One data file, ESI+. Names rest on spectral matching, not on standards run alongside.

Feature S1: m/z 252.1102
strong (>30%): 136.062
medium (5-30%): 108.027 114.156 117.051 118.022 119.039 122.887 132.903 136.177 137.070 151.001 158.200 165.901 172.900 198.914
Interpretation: C10H14N5O3+; most likely C10H13N5O3 as [M+H]+. No structure assigned. (p = 0.91). Eluted at 0.6 min.
Candidates for C10H13N5O3 [M+H]+, with the chance of each: 0.13 cordycepin, Nc1ncnc2c1ncn2C1OC(CO)CC1O; 0.04 Oxetanocin A, Nc1ncnc2c1ncn2C1OC(CO)C1CO; 0.03 5'-deoxyadenosine, CC1OC(n2cnc3c(N)ncnc32)C(O)C1O; 0.80 other
Peak formulas, by exact mass: 136.062 C5H6N5+

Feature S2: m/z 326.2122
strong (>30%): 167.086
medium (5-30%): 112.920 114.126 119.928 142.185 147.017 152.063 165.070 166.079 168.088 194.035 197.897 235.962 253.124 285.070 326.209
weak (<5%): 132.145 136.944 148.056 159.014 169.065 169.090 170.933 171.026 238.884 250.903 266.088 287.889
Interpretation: The ion is C21H28NO2+. (p = 1.00). Eluted at 3.8 min.
Peak formulas, by exact mass: 114.126 C7H16N+; 165.070 C13H9+; 167.086 C13H11+; 169.065 C12H9O+; 253.124 C17H17O2+ (C4H11N lost); 326.209 C21H28NO2+ (precursor)

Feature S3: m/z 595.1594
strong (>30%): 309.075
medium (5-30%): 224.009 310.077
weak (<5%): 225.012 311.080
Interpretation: The ion is C32H28NaO10+. Class: Coumarins and derivatives. (p = 0.97). Eluted at 4.8 min.

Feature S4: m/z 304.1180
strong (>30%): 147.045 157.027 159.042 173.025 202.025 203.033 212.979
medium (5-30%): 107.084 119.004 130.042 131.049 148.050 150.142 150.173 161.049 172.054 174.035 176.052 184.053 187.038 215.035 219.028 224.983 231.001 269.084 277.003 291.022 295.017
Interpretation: The ion is C16H18NO5+. Class: Coumarins and derivatives. (p = 0.93). Eluted at 4.9 min.
Peak formulas, by exact mass: 131.049 C9H7O+; 147.045 C9H7O2+; 187.038 C11H7O3+; 203.033 C11H7O4+; 215.035 C12H7O4+ (C4H11NO lost); 219.028 C11H7O5+ (C5H11N lost); 269.084 C16H13O4+ (H2O + NH3 lost)

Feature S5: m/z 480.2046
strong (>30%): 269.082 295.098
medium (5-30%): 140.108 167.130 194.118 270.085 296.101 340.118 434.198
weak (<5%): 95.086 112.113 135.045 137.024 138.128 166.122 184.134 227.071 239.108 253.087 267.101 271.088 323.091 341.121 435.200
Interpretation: C27H29NO7, [M+H]+, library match (level 2). SMILES COc1ccc(-c2cc(=O)oc3cc(OC(C)C(=O)NCC4CCC(C(=O)O)CC4)ccc23)cc1. (Neoflavonoids). Eluted at 4.9 min.
Peak formulas, by exact mass: 95.086 C7H11+; 112.113 C7H14N+; 135.045 C8H7O2+; 137.024 C7H5O3+; 138.128 C9H16N+; 140.108 C8H14NO+; 166.122 C10H16NO+; 184.134 C10H18NO2+; 194.118 C11H16NO2+; 227.071 C14H11O3+; 239.108 C16H15O2+; 253.087 C16H13O3+; 267.101 C17H15O3+; 269.082 C16H13O4+; 295.098 C18H15O4+; 323.091 C19H15O5+; 340.118 C19H18NO5+; 434.198 C26H28NO5+ (CH2O2 lost)

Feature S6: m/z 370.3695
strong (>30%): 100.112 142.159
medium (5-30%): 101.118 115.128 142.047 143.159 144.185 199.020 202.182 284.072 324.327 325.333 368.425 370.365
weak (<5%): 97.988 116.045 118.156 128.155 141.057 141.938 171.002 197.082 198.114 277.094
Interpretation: C23H48NO2+; most likely C23H47NO2 as [M+H]+. No structure assigned. (p = 0.94). Eluted at 6.1 min.
Candidates for C23H47NO2 [M+H]+, with the chance of each: 0.15 CCCCCCCCCCCCOC(=O)CCN(CCCC)CCCC (in silico); 0.85 other
Peak formulas, by exact mass: 100.112 C6H14N+; 142.159 C9H20N+; 202.182 C11H24NO2+; 324.327 C21H42NO+ (C2H6O lost); 370.365 C23H48NO2+ (precursor)

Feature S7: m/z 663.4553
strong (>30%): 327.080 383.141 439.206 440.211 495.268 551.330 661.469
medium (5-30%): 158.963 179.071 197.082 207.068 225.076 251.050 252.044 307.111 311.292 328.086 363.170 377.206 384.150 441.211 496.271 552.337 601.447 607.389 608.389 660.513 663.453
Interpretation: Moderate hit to Tris(2,4-di-tert-butylphenyl)phosphate, CC(C)(C)c1ccc(OP(=O)(Oc2ccc(C(C)(C)C)cc2C(C)(C)C)Oc2ccc(C(C)(C)C)cc2C(C)(C)C)c(C(C)(C)C)c1; C42H63O4P as [M+H]+. The formula is firmer than the structure. Compound class: Organic acids and derivatives / Organic phosphoric acids and derivatives. Eluted at 8.6 min.
Peak formulas, by exact mass: 383.141 C22H24O4P+; 439.206 C26H32O4P+; 495.268 C30H40O4P+; 551.330 C34H48O4P+; 607.389 C38H56O4P+ (C4H8 lost); 663.453 C42H64O4P+ (precursor)

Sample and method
Instrument: maXis
Run type: standard
Material: natural product library compound MLS001047529
Method: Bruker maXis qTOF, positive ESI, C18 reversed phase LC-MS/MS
Study: NIH Natural Products Library
